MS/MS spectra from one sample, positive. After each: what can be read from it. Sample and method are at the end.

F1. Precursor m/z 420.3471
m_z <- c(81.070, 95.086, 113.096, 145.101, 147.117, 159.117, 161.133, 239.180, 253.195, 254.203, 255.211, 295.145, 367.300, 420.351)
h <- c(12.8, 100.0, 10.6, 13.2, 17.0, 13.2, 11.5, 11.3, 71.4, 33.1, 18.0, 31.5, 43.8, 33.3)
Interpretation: Tentative composition C26H46NO3+. Likely class: Steroids and steroid derivatives. Retention time: 4.1 min.
Assigned peaks: 420.351 C26H46NO3+ precursor | 367.300 C26H39O+ (loss of 2 H2O + NH3) | 161.133 C12H17+ | 159.117 C12H15+ | 147.117 C11H15+ | 145.101 C11H13+ | 113.096 C7H13O+ | 95.086 C7H11+ | 81.070 C6H9+

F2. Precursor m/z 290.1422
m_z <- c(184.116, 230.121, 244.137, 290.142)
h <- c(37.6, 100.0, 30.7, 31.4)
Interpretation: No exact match. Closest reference: a known compound, CSCCC(NC(C)C(=O)O)C(=O)O ([M+H]+ 222.0795), shifted by +68.0626 (+C5H8). 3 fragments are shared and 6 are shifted. Ion C13H24NO4S+, neutral C13H23NO4S. The scaffold is a hypothesis. Retention time: 3.8 min.
Assigned peaks: 290.142 C13H24NO4S+ precursor | 244.137 C12H22NO2S+ (loss of CH2O2) | 230.121 C11H20NO2S+ (loss of C2H4O2) | 184.116 C10H18NS+ (loss of C3H6O4)

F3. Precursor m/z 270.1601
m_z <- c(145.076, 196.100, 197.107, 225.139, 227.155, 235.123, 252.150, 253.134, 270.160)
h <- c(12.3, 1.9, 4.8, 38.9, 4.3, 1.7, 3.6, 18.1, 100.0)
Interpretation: C16H20N3O+; most likely C16H19N3O as [M+H]+. No structure assigned. Retention time: 4.2 min.
Assigned peaks: 270.160 C16H20N3O+ precursor | 253.134 C16H17N2O+ (loss of NH3) | 252.150 C16H18N3+ (loss of H2O) | 235.123 C16H15N2+ (loss of H2O + NH3) | 227.155 C15H19N2+ (loss of HNCO) | 225.139 C15H17N2+ (loss of CH3NO) | 197.107 C13H13N2+ (loss of C3H7NO) | 145.076 C9H9N2+ (loss of C7H11NO)

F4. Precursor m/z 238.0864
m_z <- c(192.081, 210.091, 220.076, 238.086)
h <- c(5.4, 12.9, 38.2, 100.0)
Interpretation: C15H12NO2+; most likely C15H11NO2 as [M+H]+. No structure assigned. Retention time: 4.1 min.
Possible structures for C15H11NO2 [M+H]+ (probability): 3-[(2-hydroxyphenyl)methylidene]-1H-indol-2-one, O=C1Nc2ccccc2C1=Cc1ccccc1O, p=10% | 3-[(4-hydroxyphenyl)methylidene]-1H-indol-2-one, O=C1Nc2ccccc2C1=Cc1ccc(O)cc1, p=7% | 2-[(2-hydroxyphenyl)methylidene]-1H-indol-3-one, O=C1C(=Cc2ccccc2O)Nc2ccccc21, p=4% | not listed, p=79%
Assigned peaks: 238.086 C15H12NO2+ precursor | 220.076 C15H10NO+ (loss of H2O) | 210.091 C14H12NO+ (loss of CO) | 192.081 C14H10N+ (loss of CH2O2)

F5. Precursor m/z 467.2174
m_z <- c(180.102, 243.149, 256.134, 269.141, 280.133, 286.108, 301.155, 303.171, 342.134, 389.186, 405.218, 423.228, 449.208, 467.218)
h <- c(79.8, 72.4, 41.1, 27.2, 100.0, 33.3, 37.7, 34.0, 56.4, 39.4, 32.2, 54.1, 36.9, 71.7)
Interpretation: Tentative composition C26H31N2O6+. Retention time: 3.9 min.
Assigned peaks: 467.218 C26H31N2O6+ precursor | 449.208 C26H29N2O5+ (loss of H2O) | 423.228 C25H31N2O4+ (loss of CO2) | 405.218 C25H29N2O3+ (loss of CH2O3) | 389.186 C24H25N2O3+ (loss of C2H6O3) | 342.134 C19H20NO5+ (loss of C7H11NO) | 303.171 C17H23N2O3+ (loss of C9H8O3) | 301.155 C17H21N2O3+ (loss of C9H10O3) | 286.108 C16H16NO4+ (loss of C10H15NO2) | 280.133 C18H18NO2+ (loss of C8H13NO4) | 269.141 C17H19NO2+• | 256.134 C16H18NO2+ | 243.149 C15H19N2O+ | 180.102 C10H14NO2+

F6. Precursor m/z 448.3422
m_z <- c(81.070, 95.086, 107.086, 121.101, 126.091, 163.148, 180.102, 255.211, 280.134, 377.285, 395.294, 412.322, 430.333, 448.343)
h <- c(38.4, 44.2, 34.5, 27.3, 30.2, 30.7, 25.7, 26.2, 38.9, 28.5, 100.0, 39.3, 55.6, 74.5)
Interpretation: The ion is C27H46NO4+. Likely class: Steroids and steroid derivatives. Retention time: 4.0 min.
Assigned peaks: 448.343 C27H46NO4+ precursor | 412.322 C27H42NO2+ (loss of 2 H2O) | 395.294 C27H39O2+ (loss of 2 H2O + NH3) | 377.285 C27H37O+ (loss of H9NO3) | 255.211 C19H27+ (loss of C8H19NO4) | 180.102 C10H14NO2+ | 163.148 C12H19+ | 126.091 C7H12NO+ | 107.086 C8H11+ | 95.086 C7H11+ | 81.070 C6H9+

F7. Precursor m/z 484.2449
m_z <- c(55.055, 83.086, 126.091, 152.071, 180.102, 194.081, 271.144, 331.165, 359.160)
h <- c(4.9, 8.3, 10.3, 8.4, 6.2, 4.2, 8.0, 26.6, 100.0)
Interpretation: The ion is C26H34N3O6+. Likely class: Tetrapyrroles and derivatives. Retention time: 4.1 min.
Assigned peaks: 359.160 C19H23N2O5+ (loss of C7H11NO) | 331.165 C18H23N2O4+ (loss of C8H11NO2) | 271.144 C16H19N2O2+ | 194.081 C10H12NO3+ | 180.102 C10H14NO2+ | 152.071 C8H10NO2+ | 126.091 C7H12NO+ | 83.086 C6H11+ | 55.055 C4H7+

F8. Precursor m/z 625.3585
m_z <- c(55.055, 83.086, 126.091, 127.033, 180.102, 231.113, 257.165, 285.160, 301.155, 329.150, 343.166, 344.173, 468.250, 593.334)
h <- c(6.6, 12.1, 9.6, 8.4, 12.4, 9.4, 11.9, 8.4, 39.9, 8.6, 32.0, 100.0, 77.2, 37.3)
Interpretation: C34H49N4O7+; most likely C34H48N4O7 as [M+H]+. No structure assigned. Likely class: Tetrapyrroles and derivatives. Retention time: 3.9 min.
Assigned peaks: 593.334 C33H45N4O6+ (loss of CH4O) | 468.250 C26H34N3O5+ (loss of C8H15NO2) | 344.173 C19H24N2O4+• | 343.166 C19H23N2O4+ | 329.150 C18H21N2O4+ | 301.155 C17H21N2O3+ | 285.160 C17H21N2O2+ | 257.165 C16H21N2O+ | 231.113 C13H15N2O2+ | 180.102 C10H14NO2+ | 126.091 C7H12NO+ | 83.086 C6H11+ | 55.055 C4H7+

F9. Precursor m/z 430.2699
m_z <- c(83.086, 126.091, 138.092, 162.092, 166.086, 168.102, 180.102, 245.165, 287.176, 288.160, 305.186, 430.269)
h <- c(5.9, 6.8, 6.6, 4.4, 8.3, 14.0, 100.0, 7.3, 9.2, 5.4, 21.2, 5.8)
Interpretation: The ion is C24H36N3O4+. Retention time: 4.2 min.
Assigned peaks: 430.269 C24H36N3O4+ precursor | 305.186 C17H25N2O3+ (loss of C7H11NO) | 288.160 C17H22NO3+ (loss of C7H14N2O) | 287.176 C17H23N2O2+ (loss of C7H13NO2) | 245.165 C15H21N2O+ (loss of C9H15NO3) | 180.102 C10H14NO2+ | 168.102 C9H14NO2+ | 166.086 C9H12NO2+ | 162.092 C10H12NO+ | 138.092 C8H12NO+ | 126.091 C7H12NO+ | 83.086 C6H11+

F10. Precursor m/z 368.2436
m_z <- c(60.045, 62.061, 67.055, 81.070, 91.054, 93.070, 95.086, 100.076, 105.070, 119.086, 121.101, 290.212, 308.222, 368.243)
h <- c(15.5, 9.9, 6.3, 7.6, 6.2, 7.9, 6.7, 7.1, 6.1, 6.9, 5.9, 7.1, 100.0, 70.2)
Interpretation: The ion is C20H34NO5+. Retention time: 4.0 min.
Assigned peaks: 368.243 C20H34NO5+ precursor | 308.222 C18H30NO3+ (loss of C2H4O2) | 290.212 C18H28NO2+ (loss of C2H6O3) | 119.086 C9H11+ | 105.070 C8H9+ | 100.076 C5H10NO+ | 95.086 C7H11+ | 93.070 C7H9+ | 91.054 C7H7+ | 81.070 C6H9+ | 67.055 C5H7+ | 62.061 C2H8NO+ | 60.045 C2H6NO+

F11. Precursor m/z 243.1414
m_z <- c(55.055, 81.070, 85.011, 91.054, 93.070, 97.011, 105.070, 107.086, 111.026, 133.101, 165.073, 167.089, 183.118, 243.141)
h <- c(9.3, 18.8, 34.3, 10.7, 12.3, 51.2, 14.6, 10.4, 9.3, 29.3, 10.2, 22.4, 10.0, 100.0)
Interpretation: Tentative composition C13H23O2S+. Retention time: 4.2 min.
Assigned peaks: 243.141 C13H23O2S+ precursor | 167.089 C10H15S+ (loss of C3H8O2) | 165.073 C10H13S+ (loss of C3H10O2) | 133.101 C10H13+ (loss of C3H10O2S) | 111.026 C6H7S+ (loss of C7H16O2) | 107.086 C8H11+ (loss of C5H12O2S) | 105.070 C8H9+ (loss of C5H14O2S) | 97.011 C5H5S+ (loss of C8H18O2) | 93.070 C7H9+ (loss of C6H14O2S) | 91.054 C7H7+ (loss of C6H16O2S) | 85.011 C4H5S+ (loss of C9H18O2) | 81.070 C6H9+ (loss of C7H14O2S) | 55.055 C4H7+ (loss of C9H16O2S)

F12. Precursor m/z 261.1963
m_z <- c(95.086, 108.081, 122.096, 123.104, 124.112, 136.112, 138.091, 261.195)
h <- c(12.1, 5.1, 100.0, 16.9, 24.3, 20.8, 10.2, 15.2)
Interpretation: The ion is C16H25N2O+. Retention time: 4.1 min.
Assigned peaks: 261.195 C16H25N2O+ precursor | 138.091 C8H12NO+ (loss of C8H13N) | 136.112 C9H14N+ (loss of C7H11NO) | 124.112 C8H14N+ (loss of C8H11NO) | 122.096 C8H12N+ (loss of C8H13NO) | 108.081 C7H10N+ (loss of C9H15NO) | 95.086 C7H11+ (loss of C9H14N2O)

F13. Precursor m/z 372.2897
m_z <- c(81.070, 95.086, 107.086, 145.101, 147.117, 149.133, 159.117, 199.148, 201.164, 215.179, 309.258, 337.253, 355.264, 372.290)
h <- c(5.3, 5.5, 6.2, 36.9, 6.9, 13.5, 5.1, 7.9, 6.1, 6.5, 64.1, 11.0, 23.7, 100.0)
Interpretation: The ion is C24H38NO2+. Likely class: Steroids and steroid derivatives. Retention time: 4.2 min.
Assigned peaks: 372.290 C24H38NO2+ precursor | 355.264 C24H35O2+ (loss of NH3) | 337.253 C24H33O+ (loss of H2O + NH3) | 309.258 C23H33+ (loss of CH5NO2) | 215.179 C16H23+ (loss of C8H15NO2) | 201.164 C15H21+ (loss of C9H17NO2) | 199.148 C15H19+ (loss of C9H19NO2) | 159.117 C12H15+ | 149.133 C11H17+ | 147.117 C11H15+ | 145.101 C11H13+ | 107.086 C8H11+ | 95.086 C7H11+ | 81.070 C6H9+

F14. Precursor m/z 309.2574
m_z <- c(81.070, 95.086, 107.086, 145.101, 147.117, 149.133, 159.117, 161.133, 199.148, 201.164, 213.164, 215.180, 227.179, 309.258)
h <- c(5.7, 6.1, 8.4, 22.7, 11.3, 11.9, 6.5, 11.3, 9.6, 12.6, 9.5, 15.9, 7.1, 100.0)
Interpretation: The ion is C23H33+. May be an in-source fragment. Retention time: 4.2 min.
Assigned peaks: 309.258 C23H33+ precursor | 227.179 C17H23+ (loss of C6H10) | 215.180 C16H23+ (loss of C7H10) | 213.164 C16H21+ (loss of C7H12) | 201.164 C15H21+ (loss of C8H12) | 199.148 C15H19+ (loss of C8H14) | 161.133 C12H17+ (loss of C11H16) | 159.117 C12H15+ (loss of C11H18) | 149.133 C11H17+ (loss of C12H16) | 147.117 C11H15+ (loss of C12H18) | 145.101 C11H13+ (loss of C12H20) | 107.086 C8H11+ | 95.086 C7H11+ | 81.070 C6H9+

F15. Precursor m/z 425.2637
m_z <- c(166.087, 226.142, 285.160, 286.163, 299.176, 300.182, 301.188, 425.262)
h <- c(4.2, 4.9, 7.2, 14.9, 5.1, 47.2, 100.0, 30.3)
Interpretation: No annotation. Retention time: 4.2 min.

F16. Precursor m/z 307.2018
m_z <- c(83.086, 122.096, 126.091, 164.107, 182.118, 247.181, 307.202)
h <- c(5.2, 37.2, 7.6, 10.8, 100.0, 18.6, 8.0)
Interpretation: Tentative composition C17H27N2O3+. Retention time: 4.1 min.
Assigned peaks: 307.202 C17H27N2O3+ precursor | 247.181 C15H23N2O+ (loss of C2H4O2) | 182.118 C10H16NO2+ (loss of C7H11NO) | 164.107 C10H14NO+ (loss of C7H13NO2) | 126.091 C7H12NO+ (loss of C10H15NO2) | 122.096 C8H12N+ (loss of C9H15NO3) | 83.086 C6H11+

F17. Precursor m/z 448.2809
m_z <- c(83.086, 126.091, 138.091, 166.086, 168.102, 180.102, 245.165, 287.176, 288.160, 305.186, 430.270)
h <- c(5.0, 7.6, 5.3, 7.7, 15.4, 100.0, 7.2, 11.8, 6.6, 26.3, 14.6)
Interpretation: Tentative composition C24H38N3O5+. Retention time: 4.2 min.
Assigned peaks: 430.270 C24H36N3O4+ (loss of H2O) | 305.186 C17H25N2O3+ (loss of C7H13NO2) | 288.160 C17H22NO3+ (loss of C7H16N2O2) | 287.176 C17H23N2O2+ (loss of C7H15NO3) | 245.165 C15H21N2O+ | 180.102 C10H14NO2+ | 168.102 C9H14NO2+ | 166.086 C9H12NO2+ | 138.091 C8H12NO+ | 126.091 C7H12NO+ | 83.086 C6H11+

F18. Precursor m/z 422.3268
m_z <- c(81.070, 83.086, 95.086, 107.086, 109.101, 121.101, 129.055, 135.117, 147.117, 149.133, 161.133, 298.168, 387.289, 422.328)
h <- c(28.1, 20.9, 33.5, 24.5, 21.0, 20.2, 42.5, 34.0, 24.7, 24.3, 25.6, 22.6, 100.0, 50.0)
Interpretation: C25H44NO4+; most likely C25H40O4 as [M+NH4]+. No structure assigned. Likely class: Steroids and steroid derivatives. Retention time: 3.8 min.
Assigned peaks: 422.328 C25H44NO4+ precursor | 387.289 C25H39O3+ (loss of H2O + NH3) | 161.133 C12H17+ | 149.133 C11H17+ | 147.117 C11H15+ | 135.117 C10H15+ | 129.055 C6H9O3+ | 109.101 C8H13+ | 107.086 C8H11+ | 95.086 C7H11+ | 83.086 C6H11+ | 81.070 C6H9+

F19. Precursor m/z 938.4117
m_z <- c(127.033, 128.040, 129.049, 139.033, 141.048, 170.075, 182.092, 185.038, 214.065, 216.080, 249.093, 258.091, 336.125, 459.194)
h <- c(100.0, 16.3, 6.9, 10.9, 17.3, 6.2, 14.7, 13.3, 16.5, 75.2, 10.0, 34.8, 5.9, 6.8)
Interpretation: Unknown. Retention time: 4.1 min.

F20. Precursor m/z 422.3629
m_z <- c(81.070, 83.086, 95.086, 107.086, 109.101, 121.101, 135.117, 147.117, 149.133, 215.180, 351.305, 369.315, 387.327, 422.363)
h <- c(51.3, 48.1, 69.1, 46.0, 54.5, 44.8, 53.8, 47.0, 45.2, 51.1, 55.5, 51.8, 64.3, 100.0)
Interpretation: The ion is C26H48NO3+. Likely class: Steroids and steroid derivatives. Retention time: 4.0 min.
Assigned peaks: 422.363 C26H48NO3+ precursor | 369.315 C26H41O+ (loss of 2 H2O + NH3) | 351.305 C26H39+ (loss of H9NO3) | 215.180 C16H23+ | 149.133 C11H17+ | 147.117 C11H15+ | 135.117 C10H15+ | 109.101 C8H13+ | 107.086 C8H11+ | 95.086 C7H11+ | 83.086 C6H11+ | 81.070 C6H9+

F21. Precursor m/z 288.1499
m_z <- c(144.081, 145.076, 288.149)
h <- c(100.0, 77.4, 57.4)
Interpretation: C19H18N3+; most likely C19H17N3 as [M+H]+. No structure assigned. Likely class: Indoles and derivatives. Retention time: 3.8 min.
Assigned peaks: 288.149 C19H18N3+ precursor | 145.076 C9H9N2+ (loss of C10H9N) | 144.081 C10H10N+ (loss of C9H8N2)

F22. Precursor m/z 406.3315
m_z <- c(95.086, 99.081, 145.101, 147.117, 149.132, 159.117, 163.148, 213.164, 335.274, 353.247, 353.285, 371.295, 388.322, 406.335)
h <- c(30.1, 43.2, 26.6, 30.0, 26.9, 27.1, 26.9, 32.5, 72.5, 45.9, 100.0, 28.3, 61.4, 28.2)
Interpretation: The ion is C25H44NO3+. Likely class: Steroids and steroid derivatives. Retention time: 3.9 min.
Assigned peaks: 406.335 C25H44NO3+ precursor | 388.322 C25H42NO2+ (loss of H2O) | 371.295 C25H39O2+ (loss of H2O + NH3) | 353.285 C25H37O+ (loss of 2 H2O + NH3) | 335.274 C25H35+ (loss of H9NO3) | 213.164 C16H21+ (loss of C9H23NO3) | 163.148 C12H19+ | 159.117 C12H15+ | 149.132 C11H17+ | 147.117 C11H15+ | 145.101 C11H13+ | 99.081 C6H11O+ | 95.086 C7H11+

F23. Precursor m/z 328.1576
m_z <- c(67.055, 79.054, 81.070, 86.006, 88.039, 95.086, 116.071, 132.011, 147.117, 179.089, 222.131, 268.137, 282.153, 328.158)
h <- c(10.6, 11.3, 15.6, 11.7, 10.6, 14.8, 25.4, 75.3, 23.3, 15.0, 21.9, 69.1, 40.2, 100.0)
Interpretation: Tentative composition C16H26NO4S+. Retention time: 4.0 min.
Assigned peaks: 328.158 C16H26NO4S+ precursor | 282.153 C15H24NO2S+ (loss of CH2O2) | 268.137 C14H22NO2S+ (loss of C2H4O2) | 222.131 C13H20NS+ (loss of C3H6O4) | 179.089 C11H15S+ (loss of C5H11NO4) | 147.117 C11H15+ (loss of C5H11NO4S) | 132.011 C4H6NO2S+ (loss of C12H20O2) | 116.071 C5H10NO2+ | 95.086 C7H11+ | 88.039 C3H6NO2+ | 86.006 C3H4NS+ | 81.070 C6H9+ | 79.054 C6H7+ | 67.055 C5H7+

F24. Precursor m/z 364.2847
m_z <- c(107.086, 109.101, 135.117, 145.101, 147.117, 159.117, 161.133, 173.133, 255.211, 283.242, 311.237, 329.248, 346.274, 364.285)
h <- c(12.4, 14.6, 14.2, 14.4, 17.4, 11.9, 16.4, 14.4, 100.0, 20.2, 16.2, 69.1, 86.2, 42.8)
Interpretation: The ion is C22H38NO3+. Likely class: Steroids and steroid derivatives. Retention time: 4.2 min.
Assigned peaks: 364.285 C22H38NO3+ precursor | 346.274 C22H36NO2+ (loss of H2O) | 329.248 C22H33O2+ (loss of H2O + NH3) | 311.237 C22H31O+ (loss of 2 H2O + NH3) | 283.242 C21H31+ (loss of CH7NO3) | 255.211 C19H27+ (loss of C3H11NO3) | 173.133 C13H17+ (loss of C9H21NO3) | 161.133 C12H17+ | 159.117 C12H15+ | 147.117 C11H15+ | 145.101 C11H13+ | 135.117 C10H15+ | 109.101 C8H13+ | 107.086 C8H11+

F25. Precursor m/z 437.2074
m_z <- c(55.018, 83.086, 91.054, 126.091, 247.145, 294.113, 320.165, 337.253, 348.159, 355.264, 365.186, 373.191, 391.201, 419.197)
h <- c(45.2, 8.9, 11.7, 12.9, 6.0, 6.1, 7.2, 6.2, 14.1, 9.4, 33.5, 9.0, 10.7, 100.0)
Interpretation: The ion is C25H29N2O5+. Retention time: 4.1 min.
Assigned peaks: 419.197 C25H27N2O4+ (loss of H2O) | 391.201 C24H27N2O3+ (loss of CH2O2) | 373.191 C24H25N2O2+ (loss of CH2O2 + H2O) | 365.186 C22H25N2O3+ (loss of C3H4O2) | 348.159 C22H22NO3+ (loss of C3H7NO2) | 320.165 C21H22NO2+ (loss of C4H7NO3) | 294.113 C18H16NO3+ (loss of C7H13NO2) | 247.145 C14H19N2O2+ (loss of C11H10O3) | 126.091 C7H12NO+ | 91.054 C7H7+ | 83.086 C6H11+ | 55.018 C3H3O+

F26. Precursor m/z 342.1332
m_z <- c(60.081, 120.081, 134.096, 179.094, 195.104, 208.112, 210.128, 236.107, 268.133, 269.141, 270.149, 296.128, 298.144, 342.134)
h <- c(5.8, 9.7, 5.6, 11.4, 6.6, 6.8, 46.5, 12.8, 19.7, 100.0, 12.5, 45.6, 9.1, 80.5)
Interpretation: The ion is best explained as C19H20NO5+. Retention time: 4.0 min.
Assigned peaks: 342.134 C19H20NO5+ precursor | 298.144 C18H20NO3+ (loss of CO2) | 296.128 C18H18NO3+ (loss of CH2O2) | 270.149 C17H20NO2+ (loss of C2O3) | 269.141 C17H19NO2+• | 268.133 C17H18NO2+ (loss of C2H2O3) | 236.107 C16H14NO+ (loss of C3H6O4) | 210.128 C15H16N+ (loss of C4H4O5) | 208.112 C15H14N+ (loss of C4H6O5) | 179.094 C10H13NO2+• | 134.096 C9H12N+ | 120.081 C8H10N+ | 60.081 C3H10N+

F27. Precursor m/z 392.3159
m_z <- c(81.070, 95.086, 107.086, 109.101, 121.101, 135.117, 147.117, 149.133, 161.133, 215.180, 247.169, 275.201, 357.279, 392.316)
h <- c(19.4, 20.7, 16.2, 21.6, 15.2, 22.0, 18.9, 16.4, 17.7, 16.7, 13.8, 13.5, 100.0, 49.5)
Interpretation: The ion is C24H42NO3+. Likely class: Steroids and steroid derivatives. Retention time: 4.1 min.
Assigned peaks: 392.316 C24H42NO3+ precursor | 357.279 C24H37O2+ (loss of H2O + NH3) | 275.201 C18H27O2+ (loss of C6H15NO) | 247.169 C16H23O2+ (loss of C8H19NO) | 215.180 C16H23+ (loss of C8H19NO3) | 161.133 C12H17+ | 149.133 C11H17+ | 147.117 C11H15+ | 135.117 C10H15+ | 109.101 C8H13+ | 107.086 C8H11+ | 95.086 C7H11+ | 81.070 C6H9+

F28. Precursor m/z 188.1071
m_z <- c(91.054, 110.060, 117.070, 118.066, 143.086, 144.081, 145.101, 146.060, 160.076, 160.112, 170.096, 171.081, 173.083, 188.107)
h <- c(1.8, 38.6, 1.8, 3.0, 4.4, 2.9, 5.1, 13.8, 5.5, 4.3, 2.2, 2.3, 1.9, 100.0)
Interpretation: C12H14NO+; most likely C12H13NO as [M+H]+. No structure assigned. Retention time: 3.8 min.
Assigned peaks: 188.107 C12H14NO+ precursor | 171.081 C12H11O+ (loss of NH3) | 170.096 C12H12N+ (loss of H2O) | 160.112 C11H14N+ (loss of CO) | 160.076 C10H10NO+ (loss of C2H4) | 146.060 C9H8NO+ (loss of C3H6) | 145.101 C11H13+ (loss of HNCO) | 144.081 C10H10N+ (loss of C2H4O) | 143.086 C11H11+ (loss of CH3NO) | 118.066 C8H8N+ (loss of C4H6O) | 117.070 C9H9+ (loss of C3H5NO) | 110.060 C6H8NO+ (loss of C6H6) | 91.054 C7H7+ (loss of C5H7NO)

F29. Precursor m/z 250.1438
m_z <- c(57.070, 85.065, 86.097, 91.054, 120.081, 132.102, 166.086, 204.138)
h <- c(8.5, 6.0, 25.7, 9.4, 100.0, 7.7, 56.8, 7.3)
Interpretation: Putatively 2-pentanamido-3-phenylpropanoic acid (C14H19NO3, [M+H]+): CCCCC(=O)NC(Cc1ccccc1)C(=O)O. Retention time: 4.1 min.
Assigned peaks: 204.138 C13H18NO+ (loss of CH2O2) | 166.086 C9H12NO2+ (loss of C5H8O) | 132.102 C6H14NO2+ (loss of C8H6O) | 120.081 C8H10N+ phenylalanine immonium | 91.054 C7H7+ benzyl/tropylium | 86.097 C5H12N+ (loss of C9H8O3) | 85.065 C5H9O+ (loss of C9H11NO2) | 57.070 C4H9+ (loss of C10H11NO3)

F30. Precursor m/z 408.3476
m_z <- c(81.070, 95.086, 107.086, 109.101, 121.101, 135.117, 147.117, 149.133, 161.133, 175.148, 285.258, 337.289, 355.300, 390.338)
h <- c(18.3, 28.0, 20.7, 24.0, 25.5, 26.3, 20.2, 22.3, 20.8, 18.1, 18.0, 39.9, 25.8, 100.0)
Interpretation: The ion is C25H46NO3+. Likely class: Steroids and steroid derivatives. Retention time: 4.0 min.
Assigned peaks: 390.338 C25H44NO2+ (loss of H2O) | 355.300 C25H39O+ (loss of 2 H2O + NH3) | 337.289 C25H37+ (loss of H9NO3) | 175.148 C13H19+ | 161.133 C12H17+ | 149.133 C11H17+ | 147.117 C11H15+ | 135.117 C10H15+ | 109.101 C8H13+ | 107.086 C8H11+ | 95.086 C7H11+ | 81.070 C6H9+

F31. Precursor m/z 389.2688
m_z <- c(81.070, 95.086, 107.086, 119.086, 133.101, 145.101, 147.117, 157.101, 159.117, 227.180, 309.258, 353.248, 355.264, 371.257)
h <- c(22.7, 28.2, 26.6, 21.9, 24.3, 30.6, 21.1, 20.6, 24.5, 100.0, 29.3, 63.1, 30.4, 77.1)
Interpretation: Level 3: related to the [M+H-H2O]+ ion of cholic acid, CC(CCC(=O)O)C1CCC2C3C(O)CC4CC(O)CCC4(C)C3CC(O)C12C, with -H2 (-2.0157 Da). (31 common, 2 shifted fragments) That gives C24H37O4+. The formula is firmer than the structure. Retention time: 4.2 min.
Assigned peaks: 371.257 C24H35O3+ (loss of H2O) | 353.248 C24H33O2+ (loss of 2 H2O) | 309.258 C23H33+ (loss of CH4O4) | 227.180 C17H23+ (loss of C7H14O4) | 159.117 C12H15+ | 157.101 C12H13+ | 147.117 C11H15+ | 145.101 C11H13+ | 133.101 C10H13+ | 119.086 C9H11+ | 107.086 C8H11+ | 95.086 C7H11+ | 81.070 C6H9+

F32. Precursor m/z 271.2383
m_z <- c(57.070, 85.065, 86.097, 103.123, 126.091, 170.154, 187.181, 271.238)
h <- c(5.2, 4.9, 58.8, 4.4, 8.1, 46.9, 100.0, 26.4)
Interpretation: C15H31N2O2+; most likely C15H30N2O2 as [M+H]+. No structure assigned. Retention time: 4.0 min.
Possible structures for C15H30N2O2 [M+H]+ (probability): N-[5-(pentanoylamino)pentyl]pentanamide, CCCCC(=O)NCCCCCNC(=O)CCCC, p=40% | 3-methyl-N-[5-(3-methylbutanoylamino)pentyl]butanamide, CC(C)CC(=O)NCCCCCNC(=O)CC(C)C, p=15% | not listed, p=45%
Assigned peaks: 271.238 C15H31N2O2+ precursor | 187.181 C10H23N2O+ (loss of C5H8O) | 170.154 C10H20NO+ (loss of C5H11NO) | 126.091 C7H12NO+ (loss of C8H19NO) | 103.123 C5H15N2+ (loss of C10H16O2) | 86.097 C5H12N+ (loss of C10H19NO2) | 85.065 C5H9O+ (loss of C10H22N2O) | 57.070 C4H9+

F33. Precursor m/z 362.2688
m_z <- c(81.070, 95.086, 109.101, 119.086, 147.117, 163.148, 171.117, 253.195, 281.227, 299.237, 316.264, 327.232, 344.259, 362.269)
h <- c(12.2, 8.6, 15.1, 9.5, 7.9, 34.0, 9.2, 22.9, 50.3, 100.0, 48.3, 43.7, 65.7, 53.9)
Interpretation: The ion is C22H36NO3+. Retention time: 3.9 min.
Assigned peaks: 362.269 C22H36NO3+ precursor | 344.259 C22H34NO2+ (loss of H2O) | 327.232 C22H31O2+ (loss of H2O + NH3) | 316.264 C21H34NO+ (loss of CH2O2) | 299.237 C21H31O+ (loss of CH5NO2) | 281.227 C21H29+ (loss of CH7NO3) | 253.195 C19H25+ (loss of C3H11NO3) | 171.117 C13H15+ (loss of C9H21NO3) | 163.148 C12H19+ (loss of C10H17NO3) | 147.117 C11H15+ | 119.086 C9H11+ | 109.101 C8H13+ | 95.086 C7H11+ | 81.070 C6H9+

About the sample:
Source given for the study: environmental samples
Mass spectrometer: Q Exactive
Study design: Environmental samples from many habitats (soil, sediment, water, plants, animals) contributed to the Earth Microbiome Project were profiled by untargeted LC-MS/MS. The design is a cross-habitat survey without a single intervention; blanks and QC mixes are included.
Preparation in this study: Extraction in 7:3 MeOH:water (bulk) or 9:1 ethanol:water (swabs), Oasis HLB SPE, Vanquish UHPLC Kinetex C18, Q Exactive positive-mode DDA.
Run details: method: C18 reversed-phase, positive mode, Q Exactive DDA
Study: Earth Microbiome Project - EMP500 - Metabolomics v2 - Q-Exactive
